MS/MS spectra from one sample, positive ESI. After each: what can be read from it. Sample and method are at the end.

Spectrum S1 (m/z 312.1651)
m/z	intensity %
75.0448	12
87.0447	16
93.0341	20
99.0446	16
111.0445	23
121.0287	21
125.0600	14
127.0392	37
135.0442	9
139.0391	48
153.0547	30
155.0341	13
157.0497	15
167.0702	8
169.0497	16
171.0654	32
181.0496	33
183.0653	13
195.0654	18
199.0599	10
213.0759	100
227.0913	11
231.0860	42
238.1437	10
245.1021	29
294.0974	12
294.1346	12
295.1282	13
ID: Ion C12H26NO8+, likely [M+NH4]+ of C12H22O8; structure open. (p = 0.92). Retention 3.0 min.
Fragment ions: 75.0448 C3H7O2+; 87.0447 C4H7O2+; 93.0341 C6H5O+; 99.0446 C5H7O2+; 111.0445 C6H7O2+; 121.0287 C7H5O2+; 125.0600 C7H9O2+; 127.0392 C6H7O3+; 135.0442 C8H7O2+; 139.0391 C7H7O3+; 153.0547 C8H9O3+; 155.0341 C7H7O4+; 157.0497 C7H9O4+; 167.0702 C9H11O3+; 169.0497 C8H9O4+; 171.0654 C8H11O4+; 181.0496 C9H9O4+; 183.0653 C9H11O4+; 195.0654 C10H11O4+; 199.0599 C9H11O5+; 213.0759 C10H13O5+ (loss of C2H13NO3); 227.0913 C11H15O5+ (loss of CH11NO3); 245.1021 C11H17O6+ (loss of CH9NO2)

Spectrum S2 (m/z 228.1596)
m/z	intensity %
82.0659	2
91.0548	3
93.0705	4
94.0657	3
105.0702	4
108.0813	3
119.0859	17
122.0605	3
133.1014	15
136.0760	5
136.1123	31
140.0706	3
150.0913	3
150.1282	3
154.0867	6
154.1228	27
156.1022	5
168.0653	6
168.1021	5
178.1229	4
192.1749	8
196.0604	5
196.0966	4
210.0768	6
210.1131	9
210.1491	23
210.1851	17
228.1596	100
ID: Ion C12H22NO3+, likely [M+H]+ of C12H21NO3; structure open. (p = 0.94). Retention 3.0 min.
Fragment ions: 82.0659 C5H8N+; 91.0548 C7H7+; 93.0705 C7H9+; 94.0657 C6H8N+; 105.0702 C8H9+; 108.0813 C7H10N+; 119.0859 C9H11+; 122.0605 C7H8NO+; 133.1014 C10H13+ (loss of C2H9NO3); 136.1123 C9H14N+ (loss of C3H8O3); 140.0706 C7H10NO2+ (loss of C5H12O); 150.0913 C9H12NO+ (loss of C3H10O2); 150.1282 C10H16N+ (loss of C2H6O3); 154.0867 C8H12NO2+ (loss of C4H10O); 154.1228 C9H16NO+ (loss of C3H6O2); 156.1022 C8H14NO2+ (loss of C4H8O); 168.1021 C9H14NO2+ (loss of C3H8O); 178.1229 C11H16NO+ (loss of CH6O2); 210.1491 C12H20NO2+ (loss of H2O); 228.1596 C12H22NO3+ (precursor)

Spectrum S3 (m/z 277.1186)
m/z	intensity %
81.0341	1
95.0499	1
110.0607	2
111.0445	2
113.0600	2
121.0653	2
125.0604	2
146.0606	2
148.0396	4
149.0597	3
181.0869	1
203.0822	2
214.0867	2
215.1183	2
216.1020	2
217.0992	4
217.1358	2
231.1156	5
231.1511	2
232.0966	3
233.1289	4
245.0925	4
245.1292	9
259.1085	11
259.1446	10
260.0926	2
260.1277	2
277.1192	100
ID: Ion formula C14H17N2O4+; adduct and structure open. (p = 0.99). Retention 3.0 min.
Fragment ions: 81.0341 C5H5O+; 95.0499 C6H7O+; 110.0607 C6H8NO+; 111.0445 C6H7O2+; 113.0600 C6H9O2+; 121.0653 C8H9O+; 125.0604 C7H9O2+; 146.0606 C9H8NO+; 148.0396 C8H6NO2+; 149.0597 C9H9O2+; 181.0869 C10H13O3+ (loss of C4H4N2O); 203.0822 C11H11N2O2+ (loss of C3H6O2); 214.0867 C13H12NO2+ (loss of CH5NO2); 215.1183 C13H15N2O+ (loss of CH2O3); 216.1020 C13H14NO2+ (loss of CH3NO2); 233.1289 C13H17N2O2+ (loss of CO2); 245.0925 C13H13N2O3+ (loss of CH4O); 259.1085 C14H15N2O3+ (loss of H2O); 260.0926 C14H14NO4+ (loss of NH3); 277.1192 C14H17N2O4+ (precursor)

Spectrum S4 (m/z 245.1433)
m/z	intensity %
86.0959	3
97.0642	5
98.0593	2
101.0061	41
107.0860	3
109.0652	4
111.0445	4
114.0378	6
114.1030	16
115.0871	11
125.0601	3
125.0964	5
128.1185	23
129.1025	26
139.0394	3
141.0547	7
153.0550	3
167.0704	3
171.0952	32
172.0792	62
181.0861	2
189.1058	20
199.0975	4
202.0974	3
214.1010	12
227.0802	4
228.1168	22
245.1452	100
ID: Ion C10H21N4OS+; neutral C10H20N4OS, RDBE 3; structure open. Retention 3.0 min.
Fragment ions: 86.0959 C5H12N+; 101.0061 C4H5OS+; 107.0860 C8H11+; 109.0652 C7H9O+; 114.0378 C5H8NS+; 114.1030 C5H12N3+; 115.0871 C5H11N2O+; 125.0964 C8H13O+; 128.1185 C6H14N3+; 129.1025 C6H13N2O+; 171.0952 C8H15N2S+ (loss of C2H6N2O); 172.0792 C8H14NOS+ (loss of C2H7N3); 189.1058 C8H17N2OS+ (loss of C2H4N2); 214.1010 C9H16N3OS+ (loss of CH5N); 228.1168 C10H18N3OS+ (loss of NH3); 245.1452 C10H21N4OS+ (precursor)

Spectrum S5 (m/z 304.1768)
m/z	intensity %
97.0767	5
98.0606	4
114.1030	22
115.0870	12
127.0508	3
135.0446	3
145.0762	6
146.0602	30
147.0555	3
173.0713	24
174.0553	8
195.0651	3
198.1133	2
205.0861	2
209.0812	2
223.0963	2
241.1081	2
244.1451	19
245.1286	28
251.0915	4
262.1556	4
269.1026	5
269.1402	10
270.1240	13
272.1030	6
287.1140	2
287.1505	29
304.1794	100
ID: Ion C15H22N5O2+, likely [M+H]+ of C15H21N5O2; structure open. (p = 0.75). Retention 3.1 min.
Fragment ions: 97.0767 C5H9N2+; 98.0606 C5H8NO+; 114.1030 C5H12N3+; 115.0870 C5H11N2O+; 127.0508 C5H7N2O2+; 135.0446 C8H7O2+; 145.0762 C9H9N2+; 146.0602 C9H8NO+; 147.0555 C8H7N2O+; 173.0713 C10H9N2O+; 174.0553 C10H8NO2+; 244.1451 C14H18N3O+ (loss of CH4N2O); 245.1286 C14H17N2O2+ (loss of CH5N3); 262.1556 C14H20N3O2+ (loss of CH2N2); 269.1402 C15H17N4O+ (loss of H2O + NH3); 287.1505 C15H19N4O2+ (loss of NH3); 304.1794 C15H22N5O2+ (precursor)

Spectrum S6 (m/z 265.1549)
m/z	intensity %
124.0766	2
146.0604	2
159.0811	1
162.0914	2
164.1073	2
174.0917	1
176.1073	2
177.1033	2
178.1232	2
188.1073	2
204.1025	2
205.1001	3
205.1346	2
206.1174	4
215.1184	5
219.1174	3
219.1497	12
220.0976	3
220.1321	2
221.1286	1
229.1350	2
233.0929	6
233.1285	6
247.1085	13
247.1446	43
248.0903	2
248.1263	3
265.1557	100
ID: Ion formula C14H21N2O3+; adduct and structure open. (p = 1.00). Retention 3.1 min.
Fragment ions: 124.0766 C7H10NO+; 146.0604 C9H8NO+; 162.0914 C10H12NO+; 164.1073 C10H14NO+; 176.1073 C11H14NO+ (loss of C3H7NO2); 177.1033 C10H13N2O+ (loss of C4H8O2); 178.1232 C11H16NO+ (loss of C3H5NO2); 204.1025 C12H14NO2+ (loss of C2H7NO); 205.1346 C12H17N2O+ (loss of C2H4O2); 206.1174 C12H16NO2+ (loss of C2H5NO); 215.1184 C13H15N2O+ (loss of CH6O2); 219.1497 C13H19N2O+ (loss of CH2O2); 220.0976 C12H14NO3+ (loss of C2H7N); 229.1350 C14H17N2O+ (loss of 2 H2O); 233.1285 C13H17N2O2+ (loss of CH4O); 247.1446 C14H19N2O2+ (loss of H2O); 265.1557 C14H21N2O3+ (precursor)

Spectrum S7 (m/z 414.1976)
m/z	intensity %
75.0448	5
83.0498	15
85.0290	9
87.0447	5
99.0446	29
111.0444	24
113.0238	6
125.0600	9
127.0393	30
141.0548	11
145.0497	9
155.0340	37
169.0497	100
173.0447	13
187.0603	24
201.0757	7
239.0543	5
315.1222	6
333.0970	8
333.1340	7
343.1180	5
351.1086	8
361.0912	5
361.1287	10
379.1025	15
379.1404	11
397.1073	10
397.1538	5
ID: Ion C16H32NO11+, likely [M+NH4]+ of C16H28O11; structure open. Class: Organooxygen compounds. (p = 0.95). Retention 3.1 min.
Fragment ions: 75.0448 C3H7O2+; 83.0498 C5H7O+; 85.0290 C4H5O2+; 87.0447 C4H7O2+; 99.0446 C5H7O2+; 111.0444 C6H7O2+; 113.0238 C5H5O3+; 125.0600 C7H9O2+; 127.0393 C6H7O3+; 141.0548 C7H9O3+; 145.0497 C6H9O4+; 155.0340 C7H7O4+; 169.0497 C8H9O4+; 173.0447 C7H9O5+; 187.0603 C8H11O5+; 201.0757 C9H13O5+

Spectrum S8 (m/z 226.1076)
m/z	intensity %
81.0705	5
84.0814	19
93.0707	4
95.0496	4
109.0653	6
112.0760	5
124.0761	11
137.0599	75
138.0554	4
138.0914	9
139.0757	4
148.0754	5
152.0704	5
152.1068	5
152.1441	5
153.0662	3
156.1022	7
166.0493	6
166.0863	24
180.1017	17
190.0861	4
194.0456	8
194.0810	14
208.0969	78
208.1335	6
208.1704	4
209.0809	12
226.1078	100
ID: Ion C11H16NO4+, likely [M+H]+ of C11H15NO4; structure open. (p = 0.87). Retention 3.1 min.
Fragment ions: 81.0705 C6H9+; 84.0814 C5H10N+; 93.0707 C7H9+; 95.0496 C6H7O+; 109.0653 C7H9O+; 112.0760 C6H10NO+; 124.0761 C7H10NO+; 137.0599 C8H9O2+ (loss of C3H7NO2); 138.0554 C7H8NO2+ (loss of C4H8O2); 138.0914 C8H12NO+ (loss of C3H4O3); 139.0757 C8H11O2+ (loss of C3H5NO2); 148.0754 C9H10NO+ (loss of C2H6O3); 152.0704 C8H10NO2+ (loss of C3H6O2); 152.1068 C9H14NO+ (loss of C2H2O3); 156.1022 C8H14NO2+ (loss of C3H2O2); 166.0863 C9H12NO2+ (loss of C2H4O2); 180.1017 C10H14NO2+ (loss of CH2O2); 190.0861 C11H12NO2+ (loss of 2 H2O); 194.0810 C10H12NO3+ (loss of CH4O); 208.0969 C11H14NO3+ (loss of H2O); 209.0809 C11H13O4+ (loss of NH3); 226.1078 C11H16NO4+ (precursor)

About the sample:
Source given for the study: environmental samples
Acquired on: Q Exactive
Preparation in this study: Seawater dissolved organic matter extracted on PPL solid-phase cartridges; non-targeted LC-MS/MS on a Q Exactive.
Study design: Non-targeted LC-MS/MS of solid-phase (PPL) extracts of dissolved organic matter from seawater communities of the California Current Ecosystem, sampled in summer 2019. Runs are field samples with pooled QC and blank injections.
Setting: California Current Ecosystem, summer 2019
Extract: PPL solid-phase extraction
Material: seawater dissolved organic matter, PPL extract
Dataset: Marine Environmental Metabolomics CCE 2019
